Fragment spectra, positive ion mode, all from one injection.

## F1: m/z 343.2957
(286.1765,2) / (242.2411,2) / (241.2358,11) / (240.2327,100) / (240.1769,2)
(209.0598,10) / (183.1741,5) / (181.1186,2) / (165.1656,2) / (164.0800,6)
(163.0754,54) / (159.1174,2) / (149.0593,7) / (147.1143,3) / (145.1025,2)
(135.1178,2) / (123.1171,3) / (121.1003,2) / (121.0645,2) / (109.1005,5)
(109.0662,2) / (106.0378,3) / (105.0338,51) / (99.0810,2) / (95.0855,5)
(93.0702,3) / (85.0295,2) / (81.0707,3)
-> Composition C19H39N2O3+; not identified further. Estimated probability 1.00. RT = 5.3 min.
Fragment ions: 95.0855: C7H11+ | 105.0338: C7H5O+ | 109.1005: C8H13+ | 149.0593: C9H9O2+ (C10H30N2O lost) | 163.0754: C10H11O2+ (C9H28N2O lost) | 183.1741: C12H23O+ (C7H16N2O2 lost) | 240.2327: C15H30NO+ (C4H9NO2 lost)

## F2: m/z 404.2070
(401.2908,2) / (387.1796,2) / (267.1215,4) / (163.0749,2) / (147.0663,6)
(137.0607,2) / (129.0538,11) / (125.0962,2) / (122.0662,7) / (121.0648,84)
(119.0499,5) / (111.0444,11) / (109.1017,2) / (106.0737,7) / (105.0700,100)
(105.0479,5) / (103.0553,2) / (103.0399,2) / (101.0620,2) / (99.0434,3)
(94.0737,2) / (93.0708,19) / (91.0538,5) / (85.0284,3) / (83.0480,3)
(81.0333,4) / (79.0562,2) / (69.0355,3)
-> C22H30NO6+; most likely C22H26O6 as [M+NH4]+. No structure assigned. Estimated probability 0.95. RT = 5.3 min.
Ranked candidates for C22H26O6 [M+NH4]+: Cc1ccc(C2OC3COC(c4ccc(C)cc4)OC3C(C(O)CO)O2)cc1 0.47 | Cc1ccc(C2OCC(C(O)C(O)C3COC(c4ccc(C)cc4)O3)O2)cc1 0.09 | Cc1ccccc1C1OC2COC(c3ccccc3C)OC2C(C(O)CO)O1 0.04 | Cc1ccc(C2OCC(C3OC(c4ccc(C)cc4)OC3C(O)CO)O2)cc1 0.03 | something else 0.37
Fragment ions: 91.0538: C7H7+ | 93.0708: C7H9+ | 105.0700: C8H9+ | 111.0444: C6H7O2+ | 119.0499: C8H7O+ | 121.0648: C8H9O+ | 129.0538: C6H9O3+ | 147.0663: C6H11O4+

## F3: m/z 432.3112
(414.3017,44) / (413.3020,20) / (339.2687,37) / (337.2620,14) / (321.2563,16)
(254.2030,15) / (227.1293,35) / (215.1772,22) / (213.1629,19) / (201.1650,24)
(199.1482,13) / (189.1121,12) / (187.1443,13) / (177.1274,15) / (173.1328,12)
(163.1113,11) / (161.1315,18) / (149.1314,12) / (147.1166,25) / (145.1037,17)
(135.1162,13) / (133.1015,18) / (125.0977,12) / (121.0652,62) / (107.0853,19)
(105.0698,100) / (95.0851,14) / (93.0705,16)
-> Composition C26H42NO4+; not identified further. Estimated probability 0.99. RT = 5.3 min.
Fragment ions: 93.0705: C7H9+ | 95.0851: C7H11+ | 105.0698: C8H9+ | 107.0853: C8H11+ | 121.0652: C8H9O+ | 133.1015: C10H13+ | 135.1162: C10H15+ | 147.1166: C11H15+ | 163.1113: C11H15O+ | 173.1328: C13H17+ | 177.1274: C12H17O+ | 189.1121: C9H17O4+ | 199.1482: C15H19+ | 201.1650: C15H21+ | 254.2030: C19H26+• | 337.2620: C20H35NO3+• | 339.2687: C24H35O+ (C2H7NO3 lost) | 414.3017: C26H40NO3+ (H2O lost)

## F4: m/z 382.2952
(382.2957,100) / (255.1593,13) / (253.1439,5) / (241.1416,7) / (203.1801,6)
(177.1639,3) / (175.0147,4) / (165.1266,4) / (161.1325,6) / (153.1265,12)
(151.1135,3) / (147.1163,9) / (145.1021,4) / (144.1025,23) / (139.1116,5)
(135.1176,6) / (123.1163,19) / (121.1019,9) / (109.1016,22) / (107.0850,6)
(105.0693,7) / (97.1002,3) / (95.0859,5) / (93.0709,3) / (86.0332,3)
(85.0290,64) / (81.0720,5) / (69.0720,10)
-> Composition C22H40NO4+; not identified further. Estimated probability 1.00. RT = 5.7 min.
Fragment ions: 85.0290: C4H5O2+ | 93.0709: C7H9+ | 95.0859: C7H11+ | 105.0693: C8H9+ | 107.0850: C8H11+ | 109.1016: C8H13+ | 121.1019: C9H13+ | 123.1163: C9H15+ | 135.1176: C10H15+ | 139.1116: C9H15O+ | 144.1025: C7H14NO2+ | 145.1021: C11H13+ | 147.1163: C11H15+ | 161.1325: C12H17+ | 177.1639: C13H21+ | 203.1801: C15H23+ (C7H17NO4 lost) | 253.1439: C14H21O4+ (C8H19N lost) | 255.1593: C14H23O4+ (C8H17N lost) | 382.2957: precursor

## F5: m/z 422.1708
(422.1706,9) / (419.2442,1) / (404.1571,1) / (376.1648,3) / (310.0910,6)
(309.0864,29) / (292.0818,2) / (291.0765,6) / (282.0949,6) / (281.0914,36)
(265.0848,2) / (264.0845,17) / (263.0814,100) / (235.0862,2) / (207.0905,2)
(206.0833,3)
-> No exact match. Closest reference: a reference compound, CC(C)CC(NC(=O)c1cc(-c2ccccn2)nc2ccccc12)C(=O)O ([M+H]+ 364.1656), shifted by +58.0055 (+C2H2O2). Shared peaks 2, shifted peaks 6. Formula C23H23N3O5, [M+H]+. The link is tentative. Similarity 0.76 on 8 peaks. RT = 5.4 min.
Fragment ions: 235.0862: C15H11N2O+ (C8H13NO4 lost) | 263.0814: C16H11N2O2+ (C7H13NO3 lost) | 281.0914: C16H13N2O3+ (C7H11NO2 lost) | 291.0765: C17H11N2O3+ (C6H13NO2 lost) | 309.0864: C17H13N2O4+ (C6H11NO lost) | 376.1648: C22H22N3O3+ (CH2O2 lost) | 422.1706: precursor

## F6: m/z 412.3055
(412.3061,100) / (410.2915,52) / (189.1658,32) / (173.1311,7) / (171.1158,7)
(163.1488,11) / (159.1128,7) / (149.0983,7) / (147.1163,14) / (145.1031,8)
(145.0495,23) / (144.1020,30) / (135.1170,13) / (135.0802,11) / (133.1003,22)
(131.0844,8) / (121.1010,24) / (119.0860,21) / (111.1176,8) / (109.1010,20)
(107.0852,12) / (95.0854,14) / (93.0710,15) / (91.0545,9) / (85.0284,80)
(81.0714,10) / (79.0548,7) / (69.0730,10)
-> CAR 16:2;O, C23H41NO5, [M+H]+; acylcarnitine by its class-specific fragments. RT = 5.6 min.
Fragment ions: 79.0548: C6H7+ | 85.0284: C4H5O2+ | 91.0545: C7H7+ | 95.0854: C7H11+ | 107.0852: C8H11+ | 109.1010: C8H13+ | 111.1176: C8H15+ | 119.0860: C9H11+ | 121.1010: C9H13+ | 135.0802: C9H11O+ | 135.1170: C10H15+ | 144.1020: C7H14NO2+ | 145.0495: C6H9O4+ | 147.1163: C11H15+ | 163.1488: C12H19+ | 412.3061: precursor

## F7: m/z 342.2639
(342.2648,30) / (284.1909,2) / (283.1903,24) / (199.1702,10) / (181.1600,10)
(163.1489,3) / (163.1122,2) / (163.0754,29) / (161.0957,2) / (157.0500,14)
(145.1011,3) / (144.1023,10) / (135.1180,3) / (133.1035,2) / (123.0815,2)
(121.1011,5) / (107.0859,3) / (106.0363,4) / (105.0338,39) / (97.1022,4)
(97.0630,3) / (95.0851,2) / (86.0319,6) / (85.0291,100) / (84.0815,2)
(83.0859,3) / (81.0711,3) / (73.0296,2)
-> acylcarnitine; CAR 12:1; C19H35NO4; [M+H]+. The chain is known only by its carbons and double bonds. RT = 5.4 min.
Fragment ions: 85.0291: C4H5O2+ | 105.0338: C7H5O+ | 121.1011: C9H13+ | 144.1023: C7H14NO2+ (C12H22O2 lost) | 157.0500: C7H9O4+ (C12H27N lost) | 163.0754: C10H11O2+ (C9H25NO2 lost) | 199.1702: C12H23O2+ (C7H13NO2 lost) | 283.1903: C16H27O4+ (C3H9N lost) | 342.2648: precursor

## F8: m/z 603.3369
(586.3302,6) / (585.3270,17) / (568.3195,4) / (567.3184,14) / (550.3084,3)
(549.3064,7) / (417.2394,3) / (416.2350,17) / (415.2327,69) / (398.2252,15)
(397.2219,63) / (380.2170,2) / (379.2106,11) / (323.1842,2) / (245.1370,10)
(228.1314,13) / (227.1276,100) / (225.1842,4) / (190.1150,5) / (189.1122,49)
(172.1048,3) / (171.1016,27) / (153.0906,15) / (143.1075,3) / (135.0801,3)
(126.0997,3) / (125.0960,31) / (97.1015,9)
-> Tentative composition C30H51O12+. RT = 5.8 min.
Fragment ions: 97.1015: C7H13+ | 125.0960: C8H13O+ | 153.0906: C9H13O2+ | 171.1016: C9H15O3+ | 189.1122: C9H17O4+ | 225.1842: C14H25O2+ | 227.1276: C12H19O4+ | 379.2106: C21H31O6+ | 397.2219: C21H33O7+ | 415.2327: C21H35O8+ (C9H16O4 lost) | 549.3064: C30H45O9+ (3 H2O lost) | 567.3184: C30H47O10+ (2 H2O lost) | 585.3270: C30H49O11+ (H2O lost)

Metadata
Source: Homo sapiens
Mass spectrometer: maXis
Preparation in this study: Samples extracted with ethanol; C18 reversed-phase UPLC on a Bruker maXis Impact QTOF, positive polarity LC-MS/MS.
Clinical group: healthy late preterm infant
Method: C18 RP-UPLC maXis Impact positive mode
Material: feces
